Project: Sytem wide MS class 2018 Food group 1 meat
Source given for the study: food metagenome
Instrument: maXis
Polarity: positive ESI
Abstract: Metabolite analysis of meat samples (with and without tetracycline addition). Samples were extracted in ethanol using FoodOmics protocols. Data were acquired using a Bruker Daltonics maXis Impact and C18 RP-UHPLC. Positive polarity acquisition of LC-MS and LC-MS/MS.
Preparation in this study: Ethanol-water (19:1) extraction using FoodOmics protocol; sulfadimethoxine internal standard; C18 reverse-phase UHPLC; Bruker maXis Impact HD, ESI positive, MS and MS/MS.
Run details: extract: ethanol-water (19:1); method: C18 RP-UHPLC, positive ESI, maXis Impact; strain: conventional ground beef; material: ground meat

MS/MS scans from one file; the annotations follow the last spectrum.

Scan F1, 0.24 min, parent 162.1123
58.0665 / 5; 60.0839 / 15; 83.0483 / 7 C5H7O+ (C2H9NO2 lost); 85.0299 / 43; 95.0480 / 3; 98.0614 / 3; 101.0602 / 22 C5H9O2+ (C2H7NO lost); 102.0639 / 4; 102.0911 / 81 C5H12NO+ (C2H4O2 lost); 103.0397 / 43 C4H7O3+ (C3H9N lost); 103.0950 / 8; 104.0434 / 5; 160.1329 / 51; 162.1123 / 100 C7H16NO3+ precursor
Scan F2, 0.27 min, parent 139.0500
66.0362 / 3; 68.0508 / 3; 81.0454 / 63; 82.0523 / 2; 84.0336 / 2; 91.0554 / 3; 93.0454 / 100 C5H5N2+ (CH2O2 lost); 94.0488 / 7; 95.0605 / 47 C5H7N2+ (CO2 lost); 96.0653 / 5; 97.0391 / 2 C4H5N2O+ (C2H2O lost); 103.0559 / 2; 121.0395 / 73 C6H5N2O+ (H2O lost); 121.0650 / 3; 122.0430 / 8; 123.0553 / 18; 139.0496 / 25 C6H7N2O2+ precursor
Scan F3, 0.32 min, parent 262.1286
73.0289 / 2; 84.0453 / 5 C4H6NO+; 84.0814 / 21 C5H10N+; 85.0291 / 100 C4H5O2+; 86.0323 / 4; 86.0970 / 37 C5H12N+; 101.0239 / 15 C4H5O3+; 103.0390 / 12 C4H7O3+; 110.0722 / 7; 111.0919 / 4; 121.0642 / 6 C8H9O+; 124.0886 / 2; 129.0779 / 5; 129.1025 / 7; 130.0490 / 14 C5H8NO3+; 130.0862 / 20 C6H12NO2+; 131.0890 / 2; 132.0608 / 2; 132.1013 / 36 C6H14NO2+; 133.1051 / 2; 136.0828 / 2; 144.1025 / 26 C7H14NO2+; 147.0746 / 5; 147.1140 / 9; 185.0461 / 2; 203.0545 / 8 C8H11O6+ (C3H9N lost); 215.1406 / 3; 262.1290 / 35 C11H20NO6+ precursor
Scan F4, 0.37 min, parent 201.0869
70.0666 / 7; 82.0648 / 6 C5H8N+; 84.0818 / 100 C5H10N+; 85.0851 / 5; 86.0979 / 8; 109.0770 / 14 C6H9N2+ (C2H4O4 lost); 110.0250 / 5; 110.0709 / 6; 111.0544 / 5 C5H7N2O+ (C3H6O3 lost); 111.0925 / 19 C6H11N2+ (C2H2O4 lost); 113.1093 / 6; 116.0702 / 8 C5H10NO2+ (C3H3NO2 lost); 121.0730 / 4; 128.0718 / 9 C6H10NO2+ (C2H3NO2 lost); 130.0661 / 8; 130.0903 / 9; 153.1014 / 5; 155.0816 / 100 C7H11N2O2+ (CH2O2 lost); 158.0924 / 7; 175.1179 / 19; 201.0853 / 38 C8H13N2O4+ precursor
Scan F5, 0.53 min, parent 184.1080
70.0661 / 2; 84.0826 / 2; 95.0615 / 4; 96.0688 / 3; 97.0759 / 13 C5H9N2+ (C3H5NO2 lost); 109.0753 / 6 C6H9N2+ (C2H5NO2 lost); 110.0829 / 11; 111.0547 / 3; 111.0903 / 4; 112.0644 / 3; 120.0813 / 2; 122.0690 / 2; 123.0800 / 10; 124.0859 / 32; 125.0940 / 17; 126.1002 / 1; 136.0882 / 1; 137.1057 / 12; 138.1027 / 100 C7H12N3+ (CH2O2 lost); 139.1058 / 8; 165.1031 / 3; 184.1078 / 10 C8H14N3O2+ precursor
Scan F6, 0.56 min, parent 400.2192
70.0663 / 14 C4H8N+; 86.0969 / 5 C5H12N+; 110.0723 / 6 C5H8N3+; 116.0713 / 5 C5H10NO2+; 127.0864 / 80 C6H11N2O+; 128.0892 / 7; 129.1024 / 6 C6H13N2O+; 133.0602 / 7 C4H9N2O3+; 136.0768 / 3; 147.1142 / 2; 155.0813 / 100 C7H11N2O2+; 156.0835 / 7; 169.1331 / 7 C9H17N2O+; 182.0795 / 6; 183.1489 / 14 C10H19N2O+; 197.1256 / 2; 211.1420 / 4; 229.1187 / 2; 240.1710 / 8 C12H22N3O2+; 242.1012 / 15; 246.1476 / 4; 250.1535 / 2; 268.1669 / 5 C13H22N3O3+; 326.1703 / 3; 343.1995 / 4; 371.1908 / 2; 383.1939 / 2; 400.2151 / 2 C17H30N5O6+ precursor
Scan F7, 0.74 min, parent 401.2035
70.0660 / 31 C4H8N+; 84.0817 / 8 C5H10N+; 86.0964 / 10 C5H12N+; 98.0593 / 4; 116.0712 / 7 C5H10NO2+; 127.0852 / 11; 129.1032 / 16 C6H13N2O+; 136.0758 / 6 C8H10NO+; 148.0600 / 5 C5H10NO4+; 155.0797 / 8; 157.0958 / 7; 169.1341 / 38 C9H17N2O+; 170.1373 / 4; 171.1477 / 3; 183.1484 / 10 C10H19N2O+; 185.0921 / 37 C8H13N2O3+; 187.1091 / 4 C8H15N2O3+; 191.0680 / 11 C9H9N3O2+•; 197.1272 / 17; 198.1317 / 3; 211.1449 / 5 C11H19N2O2+; 213.0857 / 30; 214.0895 / 4; 247.1304 / 7 C10H19N2O5+; 270.1080 / 5 C11H16N3O5+; 288.1193 / 100 C11H18N3O6+; 289.1204 / 9; 401.2047 / 6 C17H29N4O7+ precursor
Scan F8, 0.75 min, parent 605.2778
86.0971 / 43 C5H12N+; 157.1347 / 6 C8H17N2O+; 159.0764 / 12 C6H11N2O3+; 173.0920 / 32 C7H13N2O3+; 185.1281 / 16 C9H17N2O2+; 187.0705 / 27; 201.0866 / 51 C8H13N2O4+; 201.1225 / 22; 217.0808 / 24; 229.1198 / 12; 235.0916 / 11; 254.1500 / 9 C12H20N3O3+; 271.0928 / 7; 272.1223 / 6; 272.1597 / 21 C12H22N3O4+; 288.1188 / 16 C11H18N3O6+; 300.1552 / 100 C13H22N3O5+; 301.1584 / 16; 306.1291 / 13; 314.1704 / 8 C14H24N3O5+; 328.1480 / 8; 343.1947 / 6; 371.1908 / 42; 372.1964 / 9; 387.1516 / 14; 429.2009 / 8; 472.2405 / 6; 500.2357 / 18 C21H34N5O9+

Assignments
F1 (162.1123): The ion is C7H16NO3+. Likely class: Organonitrogen compounds.
F2 (139.0500): C6H6N2O2, [M+H]+: Urocanic acid or an isomer (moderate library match). O=C(O)C=Cc1c[nH]cn1. (Organoheterocyclic compounds / Azoles)
F3 (262.1286): acylcarnitine; CAR 4:1;O2; C11H19NO6; [M+H]+. The places of the oxygens and of any double bond are not determined.
F4 (201.0869): The ion is C8H13N2O4+. Likely class: Carboxylic acids and derivatives.
Possible structures for C8H12N2O4 [M+H]+ (probability): 16% 1,4,5,6,7,8-hexahydro-1,3-diazocine-2,8-dicarboxylic acid, O=C(O)C1=NCCCCC(C(=O)O)N1; 3% CC(NC1=NC(C(=O)O)CC1)C(=O)O; 3% 2-(2-cyanoethylamino)pentanedioic acid, N#CCCNC(CCC(=O)O)C(=O)O; 78% not listed
F5 (184.1080): Ion C8H14N3O2+, likely [M+H]+ of C8H13N3O2; structure open. Likely class: Carboxylic acids and derivatives.
F6 (400.2192): Ion C17H30N5O6+, likely [M+H]+ of C17H29N5O6; structure open. Likely class: Polypeptides. Confidence 0.98.
Possible structures for C17H29N5O6 [M+H]+ (probability): 7% CC(C)CC(NC(=O)C1CCCN1C(=O)CN)C(=O)NC(CC(N)=O)C(=O)O (in silico); 3% CCC(C)C(NC(=O)C1CCCN1C(=O)CN)C(=O)NC(CC(N)=O)C(=O)O (in silico); 90% not listed
F7 (401.2035): Ion C17H29N4O7+, likely [M+H]+ of C17H28N4O7; structure open.
F8 (605.2778): Ion C24H41N6O12+, likely [M+H]+ of C24H40N6O12; structure open. Likely class: Polypeptides. Confidence 0.99.
